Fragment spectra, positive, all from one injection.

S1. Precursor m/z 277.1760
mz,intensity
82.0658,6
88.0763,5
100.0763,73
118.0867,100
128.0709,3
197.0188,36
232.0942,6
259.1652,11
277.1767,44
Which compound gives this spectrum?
Ion C12H25N2O5+, likely [M+H]+ of C12H24N2O5; structure open. Class: Carboxylic acids and derivatives. Retention time: 112 s.
Assigned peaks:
  82.0658 = C5H8N+
  88.0763 = C4H10NO+
  100.0763 = C5H10NO+
  118.0867 = C5H12NO2+
  259.1652 = C12H23N2O4+ (loss of H2O)
  277.1767 = precursor

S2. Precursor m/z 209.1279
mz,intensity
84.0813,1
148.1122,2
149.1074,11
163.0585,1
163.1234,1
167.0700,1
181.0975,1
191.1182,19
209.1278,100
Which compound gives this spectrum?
Ion formula C11H17N2O2+; adduct and structure open. Retention time: 113 s.
Assigned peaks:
  148.1122 = C10H14N+ (loss of CH3NO2)
  149.1074 = C9H13N2+ (loss of C2H4O2)
  163.1234 = C10H15N2+ (loss of CH2O2)
  181.0975 = C9H13N2O2+ (loss of C2H4)
  191.1182 = C11H15N2O+ (loss of H2O)
  209.1278 = precursor

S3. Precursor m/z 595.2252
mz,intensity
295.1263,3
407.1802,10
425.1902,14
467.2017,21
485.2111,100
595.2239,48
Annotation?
Level 4: C32H32F2N2O7 | [M+H]+. Retention time: 122 s.

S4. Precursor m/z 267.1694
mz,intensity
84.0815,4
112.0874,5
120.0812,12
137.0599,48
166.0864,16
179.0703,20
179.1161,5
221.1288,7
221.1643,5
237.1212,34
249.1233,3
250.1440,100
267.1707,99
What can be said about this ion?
Ion formula C14H23N2O3+; adduct and structure open. Class: Phenols. Possibly formed in the source. Retention time: 130 s.
Assigned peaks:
  84.0815 = C5H10N+
  120.0812 = C8H10N+
  137.0599 = C8H9O2+
  166.0864 = C9H12NO2+
  179.0703 = C10H11O3+ (loss of C4H12N2)
  221.1288 = C12H17N2O2+ (loss of C2H6O)
  221.1643 = C13H21N2O+ (loss of CH2O2)
  250.1440 = C14H20NO3+ (loss of NH3)
  267.1707 = precursor

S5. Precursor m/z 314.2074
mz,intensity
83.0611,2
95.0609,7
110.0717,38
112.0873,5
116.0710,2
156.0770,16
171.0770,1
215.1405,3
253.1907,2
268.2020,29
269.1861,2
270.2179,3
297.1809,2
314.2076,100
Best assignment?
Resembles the [M+H]+ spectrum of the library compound (CCCCCC(CC)NC(Cc1cnc[nH]1)C(=O)O, m/z 268.2020); the precursor differs by +CH2O2. So [M+H]+ of C15H27N3O4. The formula is firmer than the structure. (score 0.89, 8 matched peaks). Retention time: 132 s.
Assigned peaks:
  83.0611 = C4H7N2+
  95.0609 = C5H7N2+
  110.0717 = C5H8N3+
  112.0873 = C5H10N3+
  156.0770 = C6H10N3O2+
  268.2020 = C14H26N3O2+ (loss of CH2O2)
  270.2179 = C14H28N3O2+ (loss of CO2)
  314.2076 = precursor

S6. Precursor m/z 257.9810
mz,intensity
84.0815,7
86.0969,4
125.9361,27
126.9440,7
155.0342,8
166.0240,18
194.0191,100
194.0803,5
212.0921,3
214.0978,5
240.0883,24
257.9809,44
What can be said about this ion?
Unknown. Retention time: 134 s.

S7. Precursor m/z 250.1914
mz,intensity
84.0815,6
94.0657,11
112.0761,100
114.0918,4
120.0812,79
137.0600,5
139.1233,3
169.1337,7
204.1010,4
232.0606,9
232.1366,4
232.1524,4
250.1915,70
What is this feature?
Ion formula C14H24N3O+; adduct and structure open. Retention time: 138 s.
Assigned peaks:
  84.0815 = C5H10N+
  94.0657 = C6H8N+
  112.0761 = C6H10NO+
  114.0918 = C6H12NO+
  120.0812 = C8H10N+
  169.1337 = C9H17N2O+ (loss of C5H7N)
  250.1915 = precursor

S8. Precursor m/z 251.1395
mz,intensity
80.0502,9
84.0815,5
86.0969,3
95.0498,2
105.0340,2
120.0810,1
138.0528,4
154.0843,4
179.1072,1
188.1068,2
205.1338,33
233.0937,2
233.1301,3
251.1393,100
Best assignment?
Best ion formula, uncertain: C13H19N2O3+. This ion alone may not settle the call. Retention time: 141 s.
Assigned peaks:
  80.0502 = C5H6N+
  84.0815 = C5H10N+
  86.0969 = C5H12N+
  95.0498 = C6H7O+
  105.0340 = C7H5O+
  179.1072 = C11H15O2+ (loss of C2H4N2O)
  188.1068 = C12H14NO+ (loss of CH5NO2)
  205.1338 = C12H17N2O+ (loss of CH2O2)
  251.1393 = precursor

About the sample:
Organism: Mus musculus
Instrument: Q Exactive
Study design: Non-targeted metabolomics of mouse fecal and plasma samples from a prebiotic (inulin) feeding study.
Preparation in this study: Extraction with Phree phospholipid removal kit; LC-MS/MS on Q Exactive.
This injection: extract: Phree phospholipid removal kit; material: feces; treatment: inulin prebiotic
Title: Plasma and Fecal Samples
